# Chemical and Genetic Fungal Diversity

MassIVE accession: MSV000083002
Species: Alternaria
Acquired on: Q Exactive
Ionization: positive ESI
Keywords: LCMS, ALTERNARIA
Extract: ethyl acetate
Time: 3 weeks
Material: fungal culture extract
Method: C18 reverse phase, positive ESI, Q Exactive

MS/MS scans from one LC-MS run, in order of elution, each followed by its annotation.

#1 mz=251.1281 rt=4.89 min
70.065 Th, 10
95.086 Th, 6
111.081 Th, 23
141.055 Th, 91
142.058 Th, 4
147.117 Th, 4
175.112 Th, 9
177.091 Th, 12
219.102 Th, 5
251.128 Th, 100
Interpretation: Peaks explained: 219.102 C13H15O3+, 177.091 C11H13O2+, 175.112 C12H15O+, 141.055 C7H9O3+, 111.081 C7H11O+, 95.086 C7H11+. Best formula C14H18O4 as [M+H]+; not identified further.

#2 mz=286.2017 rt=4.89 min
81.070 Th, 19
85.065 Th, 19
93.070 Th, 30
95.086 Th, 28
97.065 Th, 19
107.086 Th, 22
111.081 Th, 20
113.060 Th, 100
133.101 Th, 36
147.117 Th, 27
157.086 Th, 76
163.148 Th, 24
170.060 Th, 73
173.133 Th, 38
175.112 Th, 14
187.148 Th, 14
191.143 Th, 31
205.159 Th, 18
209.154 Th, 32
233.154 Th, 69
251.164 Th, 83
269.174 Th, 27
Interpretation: Likely formula C15H24O4 ([M+NH4]+, ion C15H28NO4+). Confidence 0.99.

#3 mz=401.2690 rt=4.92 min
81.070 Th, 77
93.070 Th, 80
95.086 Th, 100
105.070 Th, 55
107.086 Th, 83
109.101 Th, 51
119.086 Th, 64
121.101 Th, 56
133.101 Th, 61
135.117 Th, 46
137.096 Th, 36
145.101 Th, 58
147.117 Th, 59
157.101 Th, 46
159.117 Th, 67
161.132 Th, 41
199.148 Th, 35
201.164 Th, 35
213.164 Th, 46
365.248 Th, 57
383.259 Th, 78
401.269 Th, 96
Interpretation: Fragment formulas: 107.086 C8H11+, 95.086 C7H11+, 93.070 C7H9+. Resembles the [M+H]+ spectrum of Bufalin (CC12CCC(O)CC1CCC1C2CCC2(C)C(c3ccc(=O)oc3)CCC12O, m/z 387.2530); the precursor differs by +CH2. So [M+H]+ of C25H36O4. Probably one more CH2 (methylated form or homolog); the site is not known. The formula is firmer than the structure.

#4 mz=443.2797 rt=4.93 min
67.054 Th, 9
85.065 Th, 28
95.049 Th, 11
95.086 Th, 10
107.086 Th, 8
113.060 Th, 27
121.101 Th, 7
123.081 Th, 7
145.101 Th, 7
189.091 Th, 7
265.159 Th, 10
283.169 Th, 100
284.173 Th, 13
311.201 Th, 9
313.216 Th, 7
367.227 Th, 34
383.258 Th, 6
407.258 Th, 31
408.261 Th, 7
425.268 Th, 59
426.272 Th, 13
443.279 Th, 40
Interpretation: Assigned ions: 425.268 C27H37O4+, 367.227 C24H31O3+, 283.169 C19H23O2+. Ion formula C27H39O5+; adduct and structure open. Confidence 1.00.

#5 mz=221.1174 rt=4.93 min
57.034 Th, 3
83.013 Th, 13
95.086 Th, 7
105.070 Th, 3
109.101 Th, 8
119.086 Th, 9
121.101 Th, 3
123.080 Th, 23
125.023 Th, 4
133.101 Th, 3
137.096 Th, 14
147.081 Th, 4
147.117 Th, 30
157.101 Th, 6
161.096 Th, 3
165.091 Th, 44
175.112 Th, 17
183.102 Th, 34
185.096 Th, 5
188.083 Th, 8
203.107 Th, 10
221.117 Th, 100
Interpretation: Peaks explained: 183.102 C10H15O3+, 175.112 C12H15O+, 165.091 C10H13O2+, 147.117 C11H15+, 137.096 C9H13O+, 123.080 C8H11O+. Ion formula C13H17O3+; adduct and structure open. Possibly formed in the source. Confidence 1.00.

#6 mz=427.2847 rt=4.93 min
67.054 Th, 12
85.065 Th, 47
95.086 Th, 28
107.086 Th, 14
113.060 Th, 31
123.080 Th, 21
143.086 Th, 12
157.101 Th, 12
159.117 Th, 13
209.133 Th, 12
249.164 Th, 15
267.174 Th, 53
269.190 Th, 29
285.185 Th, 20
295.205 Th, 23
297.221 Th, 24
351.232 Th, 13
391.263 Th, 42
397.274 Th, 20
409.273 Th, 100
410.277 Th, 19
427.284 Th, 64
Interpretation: Assigned ions: 409.273 C27H37O3+, 391.263 C27H35O2+, 269.190 C19H25O+, 267.174 C19H23O+, 113.060 C6H9O2+, 85.065 C5H9O+. Ion formula C27H39O4+; adduct and structure open. Likely class: Steroids and steroid derivatives. Confidence 0.99.

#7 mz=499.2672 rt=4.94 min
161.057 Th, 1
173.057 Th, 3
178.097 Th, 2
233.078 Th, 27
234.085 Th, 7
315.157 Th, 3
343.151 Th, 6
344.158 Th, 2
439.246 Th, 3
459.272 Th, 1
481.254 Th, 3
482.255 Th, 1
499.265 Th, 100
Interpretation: Fragments: 439.246 C25H36NaO5+, 343.151 C18H24NaO5+, 315.157 C17H24NaO4+, 233.078 C11H14NaO4+, 173.057 C9H10NaO2+, 161.057 C8H10NaO2+. Likely formula C27H40O7 ([M+Na]+, ion C27H40NaO7+). Confidence 0.98.
Chance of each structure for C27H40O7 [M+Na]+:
  asnovolin I, COC(=O)CCC1(C)C(C(C)(C)O)CCC(C)C12CC1(C)C(C)=C(C(=O)OC)C(=O)C(C)=C1O2, p=0.13
  not listed, p=0.87

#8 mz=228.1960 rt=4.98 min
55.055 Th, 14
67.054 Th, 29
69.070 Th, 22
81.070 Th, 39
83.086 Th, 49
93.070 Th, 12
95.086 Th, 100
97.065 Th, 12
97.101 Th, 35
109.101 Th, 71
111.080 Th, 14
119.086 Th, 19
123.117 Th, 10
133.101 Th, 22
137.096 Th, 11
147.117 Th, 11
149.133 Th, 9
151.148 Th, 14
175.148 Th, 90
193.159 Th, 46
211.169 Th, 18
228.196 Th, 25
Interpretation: Assigned ions: 175.148 C13H19+, 95.086 C7H11+. Ion formula C13H26NO2+; adduct and structure open. Likely class: Fatty Acyls. Confidence 1.00.

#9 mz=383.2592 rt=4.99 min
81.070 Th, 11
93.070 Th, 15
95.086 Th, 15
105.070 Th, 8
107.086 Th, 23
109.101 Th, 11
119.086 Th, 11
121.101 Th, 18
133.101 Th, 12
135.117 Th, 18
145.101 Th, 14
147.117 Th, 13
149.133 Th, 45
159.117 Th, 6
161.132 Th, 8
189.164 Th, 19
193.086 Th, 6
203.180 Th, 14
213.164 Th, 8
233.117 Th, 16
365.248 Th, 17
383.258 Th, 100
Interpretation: Fragments: 189.164 C14H21+, 149.133 C11H17+, 107.086 C8H11+. Level 3: related to the [M+H-H2O]+ ion of terpestacin, CC1=CCC2(C)C(=O)C(O)=C(C(C)CO)C2CC=C(C)C(O)CCC(C)=CCC1, with -H2 (-2.0157 Da). That gives C25H35O3+. Treat the relationship as a lead only.

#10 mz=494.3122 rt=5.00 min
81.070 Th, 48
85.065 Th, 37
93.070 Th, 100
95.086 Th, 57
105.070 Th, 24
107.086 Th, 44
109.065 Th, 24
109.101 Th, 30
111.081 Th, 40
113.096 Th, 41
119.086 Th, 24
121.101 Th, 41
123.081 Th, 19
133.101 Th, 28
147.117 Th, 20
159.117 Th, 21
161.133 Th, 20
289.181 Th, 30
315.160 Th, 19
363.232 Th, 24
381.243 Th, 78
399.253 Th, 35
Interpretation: Assigned ions: 381.243 C25H33O3+, 95.086 C7H11+, 93.070 C7H9+, 81.070 C6H9+. Likely formula C27H40O7 ([M+NH4]+, ion C27H44NO7+). Confidence 0.95.

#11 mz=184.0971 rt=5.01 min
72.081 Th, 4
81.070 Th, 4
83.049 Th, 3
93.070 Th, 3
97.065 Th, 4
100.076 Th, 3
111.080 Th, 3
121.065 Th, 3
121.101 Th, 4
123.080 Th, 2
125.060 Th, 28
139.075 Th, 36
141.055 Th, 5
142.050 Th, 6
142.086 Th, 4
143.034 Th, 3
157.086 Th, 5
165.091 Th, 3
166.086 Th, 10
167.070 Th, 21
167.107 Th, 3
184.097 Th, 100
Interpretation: Peaks explained: 139.075 C8H11O2+, 125.060 C7H9O2+. Likely formula C9H13NO3 ([M+H]+, ion C9H14NO3+). Confidence 0.93.
Chance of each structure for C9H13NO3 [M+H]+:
  3-Aipta, CC(=O)C1=C(O)C(C(C)C)NC1=O, p=0.20
  not listed, p=0.80

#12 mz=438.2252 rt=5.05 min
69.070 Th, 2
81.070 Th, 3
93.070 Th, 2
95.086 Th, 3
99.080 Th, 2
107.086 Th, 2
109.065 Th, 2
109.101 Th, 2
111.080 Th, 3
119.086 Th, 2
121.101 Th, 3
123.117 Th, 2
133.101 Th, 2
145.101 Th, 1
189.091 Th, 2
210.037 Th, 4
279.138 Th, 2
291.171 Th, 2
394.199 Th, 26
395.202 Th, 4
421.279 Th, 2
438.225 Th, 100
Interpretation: Peaks explained: 394.199 C22H29NNaO4+, 210.037 C7H9NNaO5+, 111.080 C7H11O+, 107.086 C8H11+, 95.086 C7H11+, 81.070 C6H9+. Likely formula C24H33NO5 ([M+Na]+, ion C24H33NNaO5+). Confidence 0.92.

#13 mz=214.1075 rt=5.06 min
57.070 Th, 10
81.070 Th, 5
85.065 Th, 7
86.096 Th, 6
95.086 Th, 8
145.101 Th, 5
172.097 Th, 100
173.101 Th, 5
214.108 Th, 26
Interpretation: Assigned ions: 172.097 C8H14NO3+, 95.086 C7H11+, 85.065 C5H9O+, 57.070 C4H9+. Ion formula C10H16NO4+; adduct and structure open. Confidence 1.00.

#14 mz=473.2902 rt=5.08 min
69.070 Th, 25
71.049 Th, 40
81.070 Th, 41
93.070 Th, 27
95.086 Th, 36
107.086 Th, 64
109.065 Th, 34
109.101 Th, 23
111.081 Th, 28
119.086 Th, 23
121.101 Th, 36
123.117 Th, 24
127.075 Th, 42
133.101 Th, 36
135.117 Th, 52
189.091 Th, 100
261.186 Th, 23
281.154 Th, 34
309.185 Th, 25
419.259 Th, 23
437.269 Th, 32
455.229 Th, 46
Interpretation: Peaks explained: 189.091 C12H13O2+, 135.117 C10H15+, 127.075 C7H11O2+, 107.086 C8H11+. Ion formula C28H41O6+; adduct and structure open. Confidence 0.98.

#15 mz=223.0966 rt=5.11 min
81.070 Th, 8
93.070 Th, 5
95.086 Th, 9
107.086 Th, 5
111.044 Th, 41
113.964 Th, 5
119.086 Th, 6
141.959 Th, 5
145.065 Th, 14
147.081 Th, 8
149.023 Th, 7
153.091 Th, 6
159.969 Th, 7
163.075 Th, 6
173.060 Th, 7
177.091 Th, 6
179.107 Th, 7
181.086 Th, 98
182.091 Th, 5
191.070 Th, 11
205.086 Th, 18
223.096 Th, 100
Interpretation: Assigned ions: 181.086 C10H13O3+, 111.044 C6H7O2+. Ion formula C12H15O4+; adduct and structure open. Confidence 1.00.

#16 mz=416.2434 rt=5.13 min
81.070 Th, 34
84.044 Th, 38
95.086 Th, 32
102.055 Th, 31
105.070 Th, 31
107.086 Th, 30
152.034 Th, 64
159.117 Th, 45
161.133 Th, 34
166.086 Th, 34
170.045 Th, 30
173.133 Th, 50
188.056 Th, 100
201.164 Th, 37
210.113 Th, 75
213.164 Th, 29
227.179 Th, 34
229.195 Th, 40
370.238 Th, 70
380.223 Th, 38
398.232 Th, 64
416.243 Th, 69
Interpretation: Main product ions: 370.238 C23H32NO3+, 210.113 C11H16NO3+, 188.056 C7H10NO5+. Likely formula C24H33NO5 ([M+H]+, ion C24H34NO5+). Confidence 0.96.

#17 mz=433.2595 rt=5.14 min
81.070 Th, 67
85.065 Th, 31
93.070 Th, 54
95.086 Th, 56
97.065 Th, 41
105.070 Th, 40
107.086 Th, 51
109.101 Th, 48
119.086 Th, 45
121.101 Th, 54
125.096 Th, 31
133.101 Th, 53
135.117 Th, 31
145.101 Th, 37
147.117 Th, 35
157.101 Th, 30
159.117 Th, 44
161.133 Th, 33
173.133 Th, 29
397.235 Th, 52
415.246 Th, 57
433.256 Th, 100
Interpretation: Peaks explained: 95.086 C7H11+, 93.070 C7H9+, 81.070 C6H9+. Ion formula C25H37O6+; adduct and structure open. Confidence 0.98.

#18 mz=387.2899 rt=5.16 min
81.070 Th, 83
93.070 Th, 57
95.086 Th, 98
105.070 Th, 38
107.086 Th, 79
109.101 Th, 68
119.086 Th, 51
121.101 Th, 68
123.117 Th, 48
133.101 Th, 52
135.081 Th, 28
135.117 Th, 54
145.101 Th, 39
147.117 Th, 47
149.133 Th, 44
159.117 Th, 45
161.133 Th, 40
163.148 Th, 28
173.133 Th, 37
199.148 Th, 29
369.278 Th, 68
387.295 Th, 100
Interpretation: Losses: H2O (water) to 369.278. C25H38O3, [M+H]+: 9-acetyl-17-hydroxy-10,14-dimethyl-20-oxahexacyclo[11.9.0.0<2,10>.0<4,9>.0<14, 19>.0<19,21>]docosane or an isomer (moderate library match). CC(=O)C12CCCCC1CC1C3CC4OC45CC(O)CCC5(C)C3CCC12C. (Lipids and lipid-like molecules / Steroids and steroid derivatives)

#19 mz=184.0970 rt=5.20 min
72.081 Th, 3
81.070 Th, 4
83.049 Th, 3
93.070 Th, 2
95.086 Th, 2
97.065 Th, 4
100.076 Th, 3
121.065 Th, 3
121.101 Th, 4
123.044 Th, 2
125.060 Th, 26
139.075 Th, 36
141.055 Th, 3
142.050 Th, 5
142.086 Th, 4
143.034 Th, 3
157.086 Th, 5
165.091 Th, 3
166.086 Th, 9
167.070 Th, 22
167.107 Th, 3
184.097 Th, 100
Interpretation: Peaks explained: 167.070 C9H11O3+, 139.075 C8H11O2+, 125.060 C7H9O2+. Likely formula C9H13NO3 ([M+H]+, ion C9H14NO3+). Confidence 0.93.
Chance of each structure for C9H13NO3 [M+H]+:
  3-Aipta, CC(=O)C1=C(O)C(C(C)C)NC1=O, p=0.20
  not listed, p=0.80

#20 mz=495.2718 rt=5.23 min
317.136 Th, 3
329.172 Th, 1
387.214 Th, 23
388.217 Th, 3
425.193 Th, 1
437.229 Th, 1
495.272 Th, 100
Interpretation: Assigned ions: 437.229 C25H34NaO5+, 425.193 C23H30NaO6+, 387.214 C21H32NaO5+, 317.136 C16H22NaO5+. Likely formula C28H40O6 ([M+Na]+, ion C28H40NaO6+). Confidence 0.98.
